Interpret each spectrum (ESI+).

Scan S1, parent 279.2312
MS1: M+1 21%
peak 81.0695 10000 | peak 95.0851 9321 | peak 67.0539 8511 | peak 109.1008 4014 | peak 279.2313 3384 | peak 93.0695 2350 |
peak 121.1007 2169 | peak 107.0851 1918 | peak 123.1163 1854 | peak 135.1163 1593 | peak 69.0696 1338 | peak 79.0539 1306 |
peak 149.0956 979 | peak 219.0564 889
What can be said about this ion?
Ion formula C18H31O2+; adduct and structure open. Likely class: Fatty Acyls. Estimated probability 1.00. RT 118 s. CE 35.
Peak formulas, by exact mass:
279.2313 = precursor
149.0956 = C10H13O+
135.1163 = C10H15+
123.1163 = C9H15+
121.1007 = C9H13+
109.1008 = C8H13+
107.0851 = C8H11+
95.0851 = C7H11+
93.0695 = C7H9+
81.0695 = C6H9+
79.0539 = C6H7+
69.0696 = C5H9+
67.0539 = C5H7+

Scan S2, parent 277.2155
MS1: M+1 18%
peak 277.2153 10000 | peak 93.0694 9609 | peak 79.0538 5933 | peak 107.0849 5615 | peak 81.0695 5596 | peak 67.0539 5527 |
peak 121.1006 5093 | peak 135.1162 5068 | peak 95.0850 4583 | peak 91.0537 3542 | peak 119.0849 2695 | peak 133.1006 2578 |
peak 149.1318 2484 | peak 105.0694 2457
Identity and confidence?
Ion formula C18H29O2+; adduct and structure open. Estimated probability 1.00. RT 118 s. CE 35.
Peak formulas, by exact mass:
277.2153 = precursor
149.1318 = C11H17+
135.1162 = C10H15+
133.1006 = C10H13+
121.1006 = C9H13+
119.0849 = C9H11+
107.0849 = C8H11+
105.0694 = C8H9+
95.0850 = C7H11+
93.0694 = C7H9+
91.0537 = C7H7+
81.0695 = C6H9+
79.0538 = C6H7+
67.0539 = C5H7+

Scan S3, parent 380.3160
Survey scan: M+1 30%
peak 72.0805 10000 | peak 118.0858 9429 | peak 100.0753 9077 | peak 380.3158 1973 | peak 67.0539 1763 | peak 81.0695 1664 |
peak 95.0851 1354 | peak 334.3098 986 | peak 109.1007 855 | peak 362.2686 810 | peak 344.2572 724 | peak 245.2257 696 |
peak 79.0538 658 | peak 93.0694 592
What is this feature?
Likely formula C23H41NO3 ([M+H]+, ion C23H42NO3+). Likely class: Carboxylic acids and derivatives. Estimated probability 0.92. RT 118 s. CE 35.
Peak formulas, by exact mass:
380.3158 = precursor
334.3098 = C22H40NO+ loss of CH2O2
245.2257 = C18H29+
118.0858 = C5H12NO2+
109.1007 = C8H13+
100.0753 = C5H10NO+
95.0851 = C7H11+
93.0694 = C7H9+
81.0695 = C6H9+
79.0538 = C6H7+
72.0805 = C4H10N+
67.0539 = C5H7+

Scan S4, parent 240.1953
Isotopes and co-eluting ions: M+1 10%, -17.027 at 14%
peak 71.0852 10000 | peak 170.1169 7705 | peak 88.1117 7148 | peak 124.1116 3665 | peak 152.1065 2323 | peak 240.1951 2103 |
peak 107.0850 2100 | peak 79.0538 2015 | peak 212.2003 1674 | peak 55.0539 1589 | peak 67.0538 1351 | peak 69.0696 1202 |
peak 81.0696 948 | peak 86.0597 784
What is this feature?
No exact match. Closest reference: 3-hydroxynonanoyl amylamine, CCCCCCC(O)CC(=O)NCCCCC ([M+H-H2O]+ 226.2165), shifted by +13.9793 (+O -H2). Ion formula C14H26NO2+. The formula is firmer than the structure. RT 118 s. CE 35.
Peak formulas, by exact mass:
240.1951 = precursor
170.1169 = C9H16NO2+ loss of C5H10
107.0850 = C8H11+
88.1117 = C5H14N+
86.0597 = C4H8NO+
81.0696 = C6H9+
79.0538 = C6H7+
71.0852 = C5H11+
69.0696 = C5H9+
67.0538 = C5H7+
55.0539 = C4H7+

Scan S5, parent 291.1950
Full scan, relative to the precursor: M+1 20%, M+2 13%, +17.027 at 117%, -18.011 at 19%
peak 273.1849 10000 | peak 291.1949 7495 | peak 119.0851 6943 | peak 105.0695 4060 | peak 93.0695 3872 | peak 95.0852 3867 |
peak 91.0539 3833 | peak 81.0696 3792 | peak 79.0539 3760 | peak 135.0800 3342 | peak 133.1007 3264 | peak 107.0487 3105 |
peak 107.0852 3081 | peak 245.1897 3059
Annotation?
Ion formula C18H27O3+; adduct and structure open. Estimated probability 1.00. RT 118 s. CE 35.
Peak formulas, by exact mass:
291.1949 = precursor
273.1849 = C18H25O2+ loss of H2O
245.1897 = C17H25O+ loss of CH2O2
135.0800 = C9H11O+
133.1007 = C10H13+
119.0851 = C9H11+
107.0852 = C8H11+
107.0487 = C7H7O+
105.0695 = C8H9+
95.0852 = C7H11+
93.0695 = C7H9+
91.0539 = C7H7+
81.0696 = C6H9+
79.0539 = C6H7+

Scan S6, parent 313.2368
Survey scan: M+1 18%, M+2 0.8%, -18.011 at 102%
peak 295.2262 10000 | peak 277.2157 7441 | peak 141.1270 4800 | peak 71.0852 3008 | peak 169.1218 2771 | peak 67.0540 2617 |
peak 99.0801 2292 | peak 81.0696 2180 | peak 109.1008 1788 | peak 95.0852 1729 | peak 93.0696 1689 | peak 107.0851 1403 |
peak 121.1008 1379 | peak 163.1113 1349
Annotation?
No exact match. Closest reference: FA 18:2;O3 ([M+H-H2O]+ 311.2217), shifted by +2.0157 (+H2). That gives C18H33O4+. The scaffold is a hypothesis. RT 119 s. CE 35.
Peak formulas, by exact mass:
295.2262 = C18H31O3+ loss of H2O
277.2157 = C18H29O2+ loss of 2 H2O
163.1113 = C11H15O+
121.1008 = C9H13+
109.1008 = C8H13+
107.0851 = C8H11+
99.0801 = C6H11O+
95.0852 = C7H11+
93.0696 = C7H9+
81.0696 = C6H9+
71.0852 = C5H11+
67.0540 = C5H7+

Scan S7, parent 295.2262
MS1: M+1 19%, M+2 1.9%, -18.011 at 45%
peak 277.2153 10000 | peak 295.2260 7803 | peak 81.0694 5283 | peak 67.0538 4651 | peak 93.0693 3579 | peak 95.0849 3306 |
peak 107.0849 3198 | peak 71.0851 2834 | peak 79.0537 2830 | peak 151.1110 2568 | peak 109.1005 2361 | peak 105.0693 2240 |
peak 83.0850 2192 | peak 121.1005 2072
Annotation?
Ion formula C18H31O3+; adduct and structure open. Estimated probability 1.00. RT 119 s. CE 35.
Peak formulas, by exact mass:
295.2260 = precursor
277.2153 = C18H29O2+ loss of H2O
151.1110 = C10H15O+
121.1005 = C9H13+
109.1005 = C8H13+
107.0849 = C8H11+
105.0693 = C8H9+
95.0849 = C7H11+
93.0693 = C7H9+
83.0850 = C6H11+
81.0694 = C6H9+
79.0537 = C6H7+
71.0851 = C5H11+
67.0538 = C5H7+

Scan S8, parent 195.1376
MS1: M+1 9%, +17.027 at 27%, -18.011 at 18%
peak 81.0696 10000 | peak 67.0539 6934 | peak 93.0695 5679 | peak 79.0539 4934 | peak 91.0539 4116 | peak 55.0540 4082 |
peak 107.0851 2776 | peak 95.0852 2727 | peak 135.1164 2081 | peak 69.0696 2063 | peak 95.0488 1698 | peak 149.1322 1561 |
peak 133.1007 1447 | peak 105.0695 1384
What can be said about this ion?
Ion formula C12H19O2+; adduct and structure open. Estimated probability 1.00. RT 119 s. CE 35.
Peak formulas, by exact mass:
149.1322 = C11H17+ loss of CH2O2
135.1164 = C10H15+ loss of C2H4O2
133.1007 = C10H13+ loss of C2H6O2
107.0851 = C8H11+ loss of C4H8O2
105.0695 = C8H9+ loss of C4H10O2
95.0852 = C7H11+
95.0488 = C6H7O+
93.0695 = C7H9+
91.0539 = C7H7+
81.0696 = C6H9+
79.0539 = C6H7+
69.0696 = C5H9+
67.0539 = C5H7+
55.0540 = C4H7+

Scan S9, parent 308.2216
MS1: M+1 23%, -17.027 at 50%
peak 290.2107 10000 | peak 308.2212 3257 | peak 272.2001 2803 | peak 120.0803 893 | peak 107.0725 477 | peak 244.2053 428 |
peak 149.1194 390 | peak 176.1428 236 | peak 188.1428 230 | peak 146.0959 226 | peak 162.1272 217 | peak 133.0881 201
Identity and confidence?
Ion formula C18H30NO3+; adduct and structure open. May be an in-source fragment. Estimated probability 1.00. RT 119 s. CE 35.
Peak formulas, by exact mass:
308.2212 = precursor
290.2107 = C18H28NO2+ loss of H2O
272.2001 = C18H26NO+ loss of 2 H2O
244.2053 = C17H26N+ loss of CH2O2 + H2O
120.0803 = C8H10N+

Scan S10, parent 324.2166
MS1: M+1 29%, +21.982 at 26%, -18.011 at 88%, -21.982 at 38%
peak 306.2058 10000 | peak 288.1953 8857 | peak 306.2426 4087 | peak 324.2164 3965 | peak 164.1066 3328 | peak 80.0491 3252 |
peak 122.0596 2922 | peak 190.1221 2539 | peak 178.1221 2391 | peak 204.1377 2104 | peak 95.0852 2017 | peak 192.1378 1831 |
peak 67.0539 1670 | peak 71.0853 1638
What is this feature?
Likely formula C18H29NO4 ([M+H]+, ion C18H30NO4+). Estimated probability 0.99. RT 119 s. CE 35.
Peak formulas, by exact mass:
324.2164 = precursor
306.2058 = C18H28NO3+ loss of H2O
288.1953 = C18H26NO2+ loss of 2 H2O
204.1377 = C13H18NO+
192.1378 = C12H18NO+
190.1221 = C12H16NO+
178.1221 = C11H16NO+
164.1066 = C10H14NO+
122.0596 = C7H8NO+
95.0852 = C7H11+
80.0491 = C5H6N+
71.0853 = C5H11+
67.0539 = C5H7+
Structure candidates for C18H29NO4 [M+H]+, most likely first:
CCCCCC(O)C=Cc1ocnc1CCCCCCC(=O)O 32%
8-[1-(5-carboxypentyl)pyrrol-2-yl]octanoic acid, O=C(O)CCCCCCCc1cccn1CCCCCC(=O)O 5%
something else 63%

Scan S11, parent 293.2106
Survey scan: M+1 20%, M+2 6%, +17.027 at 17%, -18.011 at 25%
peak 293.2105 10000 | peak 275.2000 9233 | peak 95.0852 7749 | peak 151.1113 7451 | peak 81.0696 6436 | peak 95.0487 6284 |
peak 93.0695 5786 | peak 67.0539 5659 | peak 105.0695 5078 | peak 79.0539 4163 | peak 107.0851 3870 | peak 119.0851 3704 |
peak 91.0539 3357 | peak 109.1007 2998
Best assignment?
Ion formula C18H29O3+; adduct and structure open. Estimated probability 1.00. RT 120 s. CE 35.
Peak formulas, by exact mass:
293.2105 = precursor
275.2000 = C18H27O2+ loss of H2O
151.1113 = C10H15O+
119.0851 = C9H11+
109.1007 = C8H13+
107.0851 = C8H11+
105.0695 = C8H9+
95.0852 = C7H11+
95.0487 = C6H7O+
93.0695 = C7H9+
91.0539 = C7H7+
81.0696 = C6H9+
79.0539 = C6H7+
67.0539 = C5H7+

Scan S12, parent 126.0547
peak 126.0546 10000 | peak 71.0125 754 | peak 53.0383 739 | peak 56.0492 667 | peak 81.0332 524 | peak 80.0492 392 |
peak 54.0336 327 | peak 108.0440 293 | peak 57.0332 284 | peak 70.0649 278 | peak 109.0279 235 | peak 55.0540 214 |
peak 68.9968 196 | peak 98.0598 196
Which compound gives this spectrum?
Likely formula C6H7NO2 ([M+H]+, ion C6H8NO2+). Estimated probability 0.99. RT 120 s. CE 35.
Peak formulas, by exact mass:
126.0546 = precursor
109.0279 = C6H5O2+ loss of NH3
108.0440 = C6H6NO+ loss of H2O
98.0598 = C5H8NO+ loss of CO
81.0332 = C5H5O+ loss of CH3NO
80.0492 = C5H6N+ loss of CH2O2
71.0125 = C3H3O2+ loss of C3H5N
70.0649 = C4H8N+ loss of C2O2
68.9968 = C3HO2+ loss of C3H7N
57.0332 = C3H5O+ loss of C3H3NO
56.0492 = C3H6N+ loss of C3H2O2
55.0540 = C4H7+ loss of C2HNO2
54.0336 = C3H4N+ loss of C3H4O2
53.0383 = C4H5+ loss of C2H3NO2
Structure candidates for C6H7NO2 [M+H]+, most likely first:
2-methyl-4H-1,4-oxazepin-5-one, CC1=CNC(=O)C=CO1 6%
Cc1occc(=O)c1N (in silico) 4%
Cc1c(N)occc1=O (in silico) 3%
something else 87%

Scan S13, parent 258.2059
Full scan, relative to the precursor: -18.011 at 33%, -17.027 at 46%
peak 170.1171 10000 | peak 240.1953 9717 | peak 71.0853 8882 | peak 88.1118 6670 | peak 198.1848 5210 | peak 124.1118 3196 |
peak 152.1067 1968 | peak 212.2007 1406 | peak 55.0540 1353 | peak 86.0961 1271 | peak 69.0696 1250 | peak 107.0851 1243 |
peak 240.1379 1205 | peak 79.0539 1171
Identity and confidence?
Likely formula C14H27NO3 ([M+H]+, ion C14H28NO3+). Estimated probability 0.99. RT 120 s. CE 35.
Peak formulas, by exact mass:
240.1953 = C14H26NO2+ loss of H2O
212.2007 = C13H26NO+ loss of CH2O2
198.1848 = C12H24NO+ loss of C2H4O2
170.1171 = C9H16NO2+ loss of C5H12O
124.1118 = C8H14N+
107.0851 = C8H11+
88.1118 = C5H14N+
86.0961 = C5H12N+
79.0539 = C6H7+
71.0853 = C5H11+
69.0696 = C5H9+
55.0540 = C4H7+
Structure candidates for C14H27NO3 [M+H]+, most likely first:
9-oxo-9-(pentylamino)nonanoic acid, CCCCCNC(=O)CCCCCCCC(=O)O 20%
CCC(C)CNC(=O)CCCCCCCC(=O)O (in silico) 4%
something else 76%

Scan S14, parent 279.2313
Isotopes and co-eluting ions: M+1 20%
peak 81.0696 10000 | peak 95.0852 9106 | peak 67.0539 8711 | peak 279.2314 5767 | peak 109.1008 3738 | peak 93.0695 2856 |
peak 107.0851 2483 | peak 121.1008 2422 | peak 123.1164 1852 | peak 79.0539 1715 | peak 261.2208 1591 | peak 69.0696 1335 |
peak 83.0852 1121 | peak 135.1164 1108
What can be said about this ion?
Ion formula C18H31O2+; adduct and structure open. Estimated probability 1.00. RT 120 s. CE 35.
Peak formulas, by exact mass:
279.2314 = precursor
261.2208 = C18H29O+ loss of H2O
135.1164 = C10H15+
123.1164 = C9H15+
121.1008 = C9H13+
109.1008 = C8H13+
107.0851 = C8H11+
95.0852 = C7H11+
93.0695 = C7H9+
83.0852 = C6H11+
81.0696 = C6H9+
79.0539 = C6H7+
69.0696 = C5H9+
67.0539 = C5H7+

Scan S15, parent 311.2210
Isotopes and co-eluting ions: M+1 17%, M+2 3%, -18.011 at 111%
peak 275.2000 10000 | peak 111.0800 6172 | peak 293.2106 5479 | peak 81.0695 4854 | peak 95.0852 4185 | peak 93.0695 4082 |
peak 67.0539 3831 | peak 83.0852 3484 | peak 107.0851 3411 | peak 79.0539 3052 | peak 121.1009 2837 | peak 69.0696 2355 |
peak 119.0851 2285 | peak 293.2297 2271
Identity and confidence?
Ion formula C18H31O4+; adduct and structure open. Estimated probability 1.00. RT 121 s. CE 35.
Peak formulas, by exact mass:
293.2106 = C18H29O3+ loss of H2O
275.2000 = C18H27O2+ loss of 2 H2O
121.1009 = C9H13+
119.0851 = C9H11+
111.0800 = C7H11O+
107.0851 = C8H11+
95.0852 = C7H11+
93.0695 = C7H9+
83.0852 = C6H11+
81.0695 = C6H9+
79.0539 = C6H7+
69.0696 = C5H9+
67.0539 = C5H7+

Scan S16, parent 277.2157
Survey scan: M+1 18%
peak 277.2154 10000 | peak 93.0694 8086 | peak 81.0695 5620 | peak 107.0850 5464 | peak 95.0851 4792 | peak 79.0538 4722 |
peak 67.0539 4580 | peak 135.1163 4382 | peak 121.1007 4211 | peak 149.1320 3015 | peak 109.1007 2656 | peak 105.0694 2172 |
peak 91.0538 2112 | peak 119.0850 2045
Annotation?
Ion formula C18H29O2+; adduct and structure open. Estimated probability 1.00. RT 121 s. CE 35.
Peak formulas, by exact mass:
277.2154 = precursor
149.1320 = C11H17+
135.1163 = C10H15+
121.1007 = C9H13+
119.0850 = C9H11+
109.1007 = C8H13+
107.0850 = C8H11+
105.0694 = C8H9+
95.0851 = C7H11+
93.0694 = C7H9+
91.0538 = C7H7+
81.0695 = C6H9+
79.0538 = C6H7+
67.0539 = C5H7+

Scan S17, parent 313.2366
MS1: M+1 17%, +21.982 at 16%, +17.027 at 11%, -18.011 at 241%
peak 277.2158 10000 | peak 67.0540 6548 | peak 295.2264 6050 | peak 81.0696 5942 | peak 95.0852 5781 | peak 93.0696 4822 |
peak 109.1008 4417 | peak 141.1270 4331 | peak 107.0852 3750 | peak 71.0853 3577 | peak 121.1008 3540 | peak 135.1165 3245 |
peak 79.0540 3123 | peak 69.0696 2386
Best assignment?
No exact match. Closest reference: FA 18:2;O3 ([M+H-H2O]+ 311.2217), shifted by +2.0157 (+H2). That gives C18H33O4+. Probably two more hydrogens (a reduced form); the site is not known. The link is tentative. RT 122 s. CE 35.
Peak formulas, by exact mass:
295.2264 = C18H31O3+ loss of H2O
277.2158 = C18H29O2+ loss of 2 H2O
135.1165 = C10H15+
121.1008 = C9H13+
109.1008 = C8H13+
107.0852 = C8H11+
95.0852 = C7H11+
93.0696 = C7H9+
81.0696 = C6H9+
79.0540 = C6H7+
71.0853 = C5H11+
69.0696 = C5H9+
67.0540 = C5H7+

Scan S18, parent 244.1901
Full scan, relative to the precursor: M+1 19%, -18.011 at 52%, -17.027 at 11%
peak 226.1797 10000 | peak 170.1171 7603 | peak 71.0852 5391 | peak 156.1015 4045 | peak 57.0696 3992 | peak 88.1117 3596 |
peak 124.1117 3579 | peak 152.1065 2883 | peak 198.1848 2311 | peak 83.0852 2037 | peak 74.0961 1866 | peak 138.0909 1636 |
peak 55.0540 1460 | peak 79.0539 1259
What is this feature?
Likely formula C13H25NO3 ([M+H]+, ion C13H26NO3+). Estimated probability 0.99. RT 122 s. CE 35.
Peak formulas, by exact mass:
226.1797 = C13H24NO2+ loss of H2O
198.1848 = C12H24NO+ loss of CH2O2
170.1171 = C9H16NO2+ loss of C4H10O
156.1015 = C8H14NO2+ loss of C5H12O
124.1117 = C8H14N+
88.1117 = C5H14N+
83.0852 = C6H11+
79.0539 = C6H7+
74.0961 = C4H12N+
71.0852 = C5H11+
57.0696 = C4H9+
55.0540 = C4H7+
Structure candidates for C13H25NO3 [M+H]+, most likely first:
9-(butylamino)-9-oxononanoic acid, CCCCNC(=O)CCCCCCCC(=O)O 18%
8-oxo-8-(pentylamino)octanoic acid, CCCCCNC(=O)CCCCCCC(=O)O 8%
CC(C)CNC(=O)CCCCCCCC(=O)O (in silico) 5%
CCC(C)CNC(=O)CCCCCCC(=O)O (in silico) 3%
something else 66%

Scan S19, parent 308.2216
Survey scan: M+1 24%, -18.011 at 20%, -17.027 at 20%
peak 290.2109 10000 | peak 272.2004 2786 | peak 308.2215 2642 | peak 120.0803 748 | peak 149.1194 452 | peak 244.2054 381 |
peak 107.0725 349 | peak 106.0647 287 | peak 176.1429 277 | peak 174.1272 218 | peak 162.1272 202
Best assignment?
Ion formula C18H30NO3+; adduct and structure open. May be an in-source fragment. Estimated probability 1.00. RT 122 s. CE 35.
Peak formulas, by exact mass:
308.2215 = precursor
290.2109 = C18H28NO2+ loss of H2O
272.2004 = C18H26NO+ loss of 2 H2O
120.0803 = C8H10N+

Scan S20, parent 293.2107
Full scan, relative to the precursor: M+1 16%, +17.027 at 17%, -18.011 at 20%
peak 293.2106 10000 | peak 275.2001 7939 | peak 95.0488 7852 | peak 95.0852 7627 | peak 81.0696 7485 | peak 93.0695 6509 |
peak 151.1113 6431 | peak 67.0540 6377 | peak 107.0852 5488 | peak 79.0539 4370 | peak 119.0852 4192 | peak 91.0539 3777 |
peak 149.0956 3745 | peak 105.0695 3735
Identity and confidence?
Ion formula C18H29O3+; adduct and structure open. Likely class: Fatty Acyls. Estimated probability 1.00. RT 123 s. CE 35.
Peak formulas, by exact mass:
293.2106 = precursor
275.2001 = C18H27O2+ loss of H2O
151.1113 = C10H15O+
149.0956 = C10H13O+
119.0852 = C9H11+
107.0852 = C8H11+
105.0695 = C8H9+
95.0852 = C7H11+
95.0488 = C6H7O+
93.0695 = C7H9+
91.0539 = C7H7+
81.0696 = C6H9+
79.0539 = C6H7+
67.0540 = C5H7+

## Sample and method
Organism or sample type: Homo sapiens
MS platform: Obitrap ID-X Tribrid
Study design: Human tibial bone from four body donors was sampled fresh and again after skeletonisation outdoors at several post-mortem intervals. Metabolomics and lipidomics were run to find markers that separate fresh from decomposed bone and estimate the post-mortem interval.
Material: tibial bone
Method: HILIC, positive ESI, metabolomics
Clinical group: deceased body donor
Time: 872 days post-mortem
Decomposition stage: Skeletonised
Data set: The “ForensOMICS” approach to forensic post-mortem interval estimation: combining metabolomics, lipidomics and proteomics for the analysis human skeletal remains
